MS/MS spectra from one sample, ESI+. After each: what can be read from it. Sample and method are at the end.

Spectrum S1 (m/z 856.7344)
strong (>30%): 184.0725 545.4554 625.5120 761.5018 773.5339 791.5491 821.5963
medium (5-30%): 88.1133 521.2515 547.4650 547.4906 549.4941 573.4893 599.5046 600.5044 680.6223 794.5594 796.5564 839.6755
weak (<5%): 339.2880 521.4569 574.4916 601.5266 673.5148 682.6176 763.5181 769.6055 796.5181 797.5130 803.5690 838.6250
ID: triacylglycerol; TG 51:5; C54H94O6; [M+NH4]+. Only the total of carbons and double bonds is known. Retention 551 s.
Peaks:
  545.4554 C35H61O4+
  547.4906 C32H67O6+
  573.4893 C37H65O4+
  599.5046 C39H67O4+
  680.6223 C42H82NO5+ (loss of C12H16O)

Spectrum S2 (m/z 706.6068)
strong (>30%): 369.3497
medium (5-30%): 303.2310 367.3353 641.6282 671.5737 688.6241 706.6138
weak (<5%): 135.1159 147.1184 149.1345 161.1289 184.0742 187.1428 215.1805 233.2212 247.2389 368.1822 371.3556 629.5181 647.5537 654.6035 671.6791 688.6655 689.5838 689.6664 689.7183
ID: Lipid CE 20:4;O (C47H76O3, [M+NH4]+); chains and positions are not fixed. (p = 0.96). Retention 552 s.
Peaks:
  303.2310 C20H31O2+
  367.3353 C27H43+
  369.3497 C27H45+
  671.5737 C47H75O2+ (loss of H2O + NH3)
  706.6138 C47H80NO3+ (precursor)

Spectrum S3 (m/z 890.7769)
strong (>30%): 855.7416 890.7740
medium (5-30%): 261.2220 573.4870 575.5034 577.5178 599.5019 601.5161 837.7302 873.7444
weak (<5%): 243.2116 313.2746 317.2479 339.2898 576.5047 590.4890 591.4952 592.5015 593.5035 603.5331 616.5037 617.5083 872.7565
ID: C55H104NO7+; most likely C55H100O7 as [M+NH4]+. No structure assigned. (p = 0.99). Retention 555 s.
Peaks:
  261.2220 C18H29O+
  573.4870 C37H65O4+
  575.5034 C37H67O4+
  577.5178 C37H69O4+
  601.5161 C39H69O4+
  837.7302 C55H97O5+ (loss of 2 H2O + NH3)
  855.7416 C55H99O6+ (loss of H2O + NH3)
  890.7740 C55H104NO7+ (precursor)

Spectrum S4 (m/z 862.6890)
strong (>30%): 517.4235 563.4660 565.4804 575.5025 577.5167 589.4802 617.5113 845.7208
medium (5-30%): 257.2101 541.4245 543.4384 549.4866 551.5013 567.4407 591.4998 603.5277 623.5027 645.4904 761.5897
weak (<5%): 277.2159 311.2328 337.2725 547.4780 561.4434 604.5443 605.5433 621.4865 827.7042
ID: triacylglycerol; TG 52:9; C55H88O6; [M+NH4]+. Retention 557 s.
Peaks:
  257.2101 C15H29O3+
  277.2159 C18H29O2+
  517.4235 C33H57O4+
  541.4245 C35H57O4+
  543.4384 C35H59O4+
  549.4866 C35H65O4+
  551.5013 C35H67O4+
  563.4660 C35H63O5+
  565.4804 C35H65O5+
  567.4407 C37H59O4+
  575.5025 C37H67O4+
  577.5167 C37H69O4+
  589.4802 C37H65O5+
  591.4998 C37H67O5+
  617.5113 C39H69O5+
  621.4865 C41H65O4+
  623.5027 C41H67O4+
  645.4904 C43H65O4+

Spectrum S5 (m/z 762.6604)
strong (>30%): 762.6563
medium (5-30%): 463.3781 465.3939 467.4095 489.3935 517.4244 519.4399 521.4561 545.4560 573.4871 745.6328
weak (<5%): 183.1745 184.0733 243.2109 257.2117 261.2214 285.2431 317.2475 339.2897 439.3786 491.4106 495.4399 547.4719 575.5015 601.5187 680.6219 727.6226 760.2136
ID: [M+NH4]+ of TG 44:3, C47H84O6 (rule-based lipid annotation). Sum composition; the individual chains are not resolved. Retention 560 s.
Peaks:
  257.2117 C15H29O3+
  261.2214 C18H29O+
  463.3781 C29H51O4+
  465.3939 C29H53O4+
  467.4095 C29H55O4+
  489.3935 C31H53O4+
  517.4244 C33H57O4+
  519.4399 C33H59O4+
  521.4561 C33H61O4+
  545.4560 C35H61O4+
  573.4871 C37H65O4+ (loss of C10H23NO2)
  575.5015 C37H67O4+ (loss of C10H21NO2)
  601.5187 C39H69O4+ (loss of C8H19NO2)
  727.6226 C47H83O5+ (loss of H2O + NH3)
  745.6328 C47H85O6+ (loss of NH3)
  762.6563 C47H88NO6+ (precursor)

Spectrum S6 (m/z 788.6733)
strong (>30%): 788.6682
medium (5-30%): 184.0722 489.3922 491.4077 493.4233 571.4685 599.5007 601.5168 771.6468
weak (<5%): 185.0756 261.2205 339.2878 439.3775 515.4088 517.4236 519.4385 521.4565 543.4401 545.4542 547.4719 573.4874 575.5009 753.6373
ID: Level 3: TG 46:4 | C49H86O6 | [M+NH4]+. Sum composition; the individual chains are not resolved. Retention 562 s.
Peaks:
  261.2205 C18H29O+
  439.3775 C27H51O4+
  489.3922 C31H53O4+
  491.4077 C31H55O4+
  493.4233 C31H57O4+
  515.4088 C33H55O4+
  517.4236 C33H57O4+
  519.4385 C33H59O4+
  521.4565 C33H61O4+
  543.4401 C35H59O4+
  545.4542 C35H61O4+
  547.4719 C35H63O4+
  571.4685 C37H63O4+
  573.4874 C37H65O4+
  575.5009 C37H67O4+
  599.5007 C39H67O4+ (loss of C10H23NO2)
  601.5168 C39H69O4+ (loss of C10H21NO2)
  753.6373 C49H85O5+ (loss of H2O + NH3)
  771.6468 C49H87O6+ (loss of NH3)
  788.6682 C49H90NO6+ (precursor)

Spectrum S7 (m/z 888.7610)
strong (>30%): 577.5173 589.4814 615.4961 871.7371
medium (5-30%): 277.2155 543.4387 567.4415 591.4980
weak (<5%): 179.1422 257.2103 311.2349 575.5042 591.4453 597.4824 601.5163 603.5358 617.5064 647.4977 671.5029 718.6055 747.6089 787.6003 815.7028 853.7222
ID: C55H102NO7+; most likely C55H98O7 as [M+NH4]+. No structure assigned. (p = 0.99). Retention 563 s.
Peaks:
  277.2155 C18H29O2+
  543.4387 C35H59O4+
  575.5042 C37H67O4+
  577.5173 C37H69O4+
  589.4814 C37H65O5+
  591.4980 C37H67O5+
  615.4961 C39H67O5+
  871.7371 C55H99O7+ (loss of NH3)

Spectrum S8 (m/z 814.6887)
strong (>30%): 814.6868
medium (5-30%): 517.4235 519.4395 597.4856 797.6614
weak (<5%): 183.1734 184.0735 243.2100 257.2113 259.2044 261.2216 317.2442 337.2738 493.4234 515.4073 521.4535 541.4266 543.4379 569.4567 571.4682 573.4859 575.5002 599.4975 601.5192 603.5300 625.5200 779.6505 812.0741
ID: Level 3: TG 48:5 | C51H88O6 | [M+NH4]+. Retention 568 s.
Peaks:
  257.2113 C15H29O3+
  261.2216 C18H29O+
  493.4234 C31H57O4+
  515.4073 C33H55O4+
  517.4235 C33H57O4+
  519.4395 C33H59O4+
  521.4535 C33H61O4+
  543.4379 C35H59O4+
  569.4567 C37H61O4+
  573.4859 C37H65O4+
  597.4856 C39H65O4+
  625.5200 C41H69O4+ (loss of C10H23NO2)
  779.6505 C51H87O5+ (loss of H2O + NH3)
  797.6614 C51H89O6+ (loss of NH3)
  814.6868 C51H92NO6+ (precursor)

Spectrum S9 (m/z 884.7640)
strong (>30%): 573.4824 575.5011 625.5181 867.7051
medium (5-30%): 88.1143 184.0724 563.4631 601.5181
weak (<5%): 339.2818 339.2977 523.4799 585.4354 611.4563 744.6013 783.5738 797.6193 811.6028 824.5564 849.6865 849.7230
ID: Level 4: C56H102NO6+. Retention 568 s.
Peaks:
  563.4631 C35H63O5+
  575.5011 C37H67O4+
  601.5181 C39H69O4+
  625.5181 C41H69O4+

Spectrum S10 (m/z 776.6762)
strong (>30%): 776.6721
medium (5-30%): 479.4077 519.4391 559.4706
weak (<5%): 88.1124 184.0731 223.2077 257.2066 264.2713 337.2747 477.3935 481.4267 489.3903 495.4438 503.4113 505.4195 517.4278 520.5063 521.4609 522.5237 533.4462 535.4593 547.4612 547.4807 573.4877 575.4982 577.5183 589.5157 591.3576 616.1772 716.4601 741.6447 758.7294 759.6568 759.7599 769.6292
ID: Lipid: TG 45:3 (C48H86O6, [M+NH4]+). Retention 570 s.
Peaks:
  88.1124 C5H14N+
  337.2747 C21H37O3+
  477.3935 C30H53O4+
  479.4077 C30H55O4+
  481.4267 C30H57O4+
  489.3903 C31H53O4+
  495.4438 C31H59O4+
  503.4113 C32H55O4+
  517.4278 C33H57O4+
  519.4391 C33H59O4+
  520.5063 C34H66NO2+
  522.5237 C34H68NO2+
  559.4706 C36H63O4+
  573.4877 C37H65O4+
  577.5183 C37H69O4+ (loss of C11H21NO2)
  589.5157 C38H69O4+ (loss of C10H21NO2)
  776.6721 C48H90NO6+ (precursor)

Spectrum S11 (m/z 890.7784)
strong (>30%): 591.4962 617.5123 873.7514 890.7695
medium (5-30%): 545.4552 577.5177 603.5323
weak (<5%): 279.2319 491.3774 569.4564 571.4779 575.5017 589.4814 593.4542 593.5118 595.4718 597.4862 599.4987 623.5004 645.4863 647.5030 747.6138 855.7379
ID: No confident match or formula. Retention 572 s.

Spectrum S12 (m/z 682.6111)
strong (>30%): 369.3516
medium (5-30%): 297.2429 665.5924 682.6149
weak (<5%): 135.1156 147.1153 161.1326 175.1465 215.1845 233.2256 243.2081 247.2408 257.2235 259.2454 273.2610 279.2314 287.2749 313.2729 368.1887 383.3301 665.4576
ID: Lipid CE 18:2;O (C45H76O3, [M+NH4]+); chains and positions are not fixed. (p = 0.99). Retention 574 s.
Peaks:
  297.2429 C18H33O3+
  369.3516 C27H45+
  682.6149 C45H80NO3+ (precursor)

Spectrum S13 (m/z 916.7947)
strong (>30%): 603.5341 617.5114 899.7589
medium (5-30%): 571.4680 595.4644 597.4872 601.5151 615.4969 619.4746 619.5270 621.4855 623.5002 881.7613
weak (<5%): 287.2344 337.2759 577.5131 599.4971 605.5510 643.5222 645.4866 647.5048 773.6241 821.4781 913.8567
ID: C57H106NO7+; most likely C57H102O7 as [M+NH4]+. No structure assigned. (p = 0.97). Retention 576 s.
Peaks:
  571.4680 C37H63O4+
  601.5151 C39H69O4+
  603.5341 C39H71O4+
  605.5510 C39H73O4+
  615.4969 C39H67O5+
  617.5114 C39H69O5+
  619.5270 C39H71O5+
  881.7613 C57H101O6+ (loss of H2O + NH3)

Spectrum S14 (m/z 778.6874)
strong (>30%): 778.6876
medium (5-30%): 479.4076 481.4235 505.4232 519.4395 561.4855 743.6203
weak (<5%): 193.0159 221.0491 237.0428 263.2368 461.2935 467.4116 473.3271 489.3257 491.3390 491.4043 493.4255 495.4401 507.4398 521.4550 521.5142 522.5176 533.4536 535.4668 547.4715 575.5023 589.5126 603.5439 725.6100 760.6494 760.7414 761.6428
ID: Level 3: TG 45:2 | C48H88O6 | [M+NH4]+. Retention 579 s.
Peaks:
  263.2368 C18H31O+
  479.4076 C30H55O4+
  481.4235 C30H57O4+
  493.4255 C31H57O4+
  495.4401 C31H59O4+
  505.4232 C32H57O4+
  507.4398 C32H59O4+
  519.4395 C33H59O4+
  521.4550 C33H61O4+
  533.4536 C34H61O4+
  547.4715 C35H63O4+
  561.4855 C36H65O4+
  575.5023 C37H67O4+
  778.6876 C48H92NO6+ (precursor)

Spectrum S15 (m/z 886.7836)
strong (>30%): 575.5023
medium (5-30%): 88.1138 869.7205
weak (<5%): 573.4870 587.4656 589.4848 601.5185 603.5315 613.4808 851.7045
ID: The ion is C56H104NO6+. Likely class: Glycerolipids. (p = 0.99). Retention 580 s.
Peaks:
  575.5023 C37H67O4+
  603.5315 C39H71O4+

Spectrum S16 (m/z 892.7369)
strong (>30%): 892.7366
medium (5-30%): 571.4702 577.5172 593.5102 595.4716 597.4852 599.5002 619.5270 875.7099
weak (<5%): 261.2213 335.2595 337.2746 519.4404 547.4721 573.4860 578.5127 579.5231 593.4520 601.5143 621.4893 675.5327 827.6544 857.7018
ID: [M+NH4]+ of TG 54:8, C57H94O6 (rule-based lipid annotation). Retention 580 s.
Peaks:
  261.2213 C18H29O+
  335.2595 C21H35O3+
  337.2746 C21H37O3+
  519.4404 C33H59O4+
  547.4721 C35H63O4+
  571.4702 C37H63O4+
  573.4860 C37H65O4+
  577.5172 C37H69O4+
  593.4520 C39H61O4+
  593.5102 C37H69O5+
  595.4716 C39H63O4+
  597.4852 C39H65O4+
  599.5002 C39H67O4+
  619.5270 C39H71O5+
  621.4893 C41H65O4+
  675.5327 C45H71O4+
  857.7018 C57H93O5+ (loss of H2O + NH3)
  875.7099 C57H95O6+ (loss of NH3)
  892.7366 C57H98NO6+ (precursor)

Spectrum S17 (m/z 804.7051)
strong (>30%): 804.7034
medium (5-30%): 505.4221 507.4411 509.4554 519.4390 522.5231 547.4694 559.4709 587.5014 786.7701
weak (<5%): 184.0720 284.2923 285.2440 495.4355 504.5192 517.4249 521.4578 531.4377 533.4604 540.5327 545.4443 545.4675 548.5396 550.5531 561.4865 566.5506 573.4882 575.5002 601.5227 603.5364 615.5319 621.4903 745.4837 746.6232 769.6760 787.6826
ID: The ion is C50H94NO6+. (p = 0.98). Retention 585 s.
Peaks:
  184.0720 C9H12O4+•
  285.2440 C17H33O3+
  505.4221 C32H57O4+
  507.4411 C32H59O4+
  509.4554 C32H61O4+
  517.4249 C33H57O4+
  519.4390 C33H59O4+
  521.4578 C33H61O4+
  522.5231 C34H68NO2+
  531.4377 C34H59O4+
  540.5327 C34H70NO3+
  547.4694 C35H63O4+
  548.5396 C36H70NO2+
  550.5531 C36H72NO2+
  559.4709 C36H63O4+
  561.4865 C36H65O4+
  566.5506 C36H72NO3+
  573.4882 C37H65O4+
  575.5002 C37H67O4+
  587.5014 C38H67O4+
  601.5227 C39H69O4+
  603.5364 C39H71O4+
  615.5319 C40H71O4+ (loss of C10H23NO2)
  787.6826 C50H91O6+ (loss of NH3)
  804.7034 C50H94NO6+ (precursor)

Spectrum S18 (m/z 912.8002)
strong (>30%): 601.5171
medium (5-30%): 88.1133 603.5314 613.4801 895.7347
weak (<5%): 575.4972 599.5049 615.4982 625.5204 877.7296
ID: C58H106NO6+; most likely C58H102O6 as [M+NH4]+. No structure assigned. (p = 0.98). Retention 586 s.
Peaks:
  601.5171 C39H69O4+
  603.5314 C39H71O4+
  613.4801 C39H65O5+

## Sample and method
Species: Homo sapiens
Method: positive mode
Material: postmortem serum
Clinical group: Sudden Infant Death Syndrome
Study: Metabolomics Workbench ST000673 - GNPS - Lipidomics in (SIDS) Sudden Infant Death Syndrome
Keywords: Metabolomics Workbench, ST000673, MS analysis
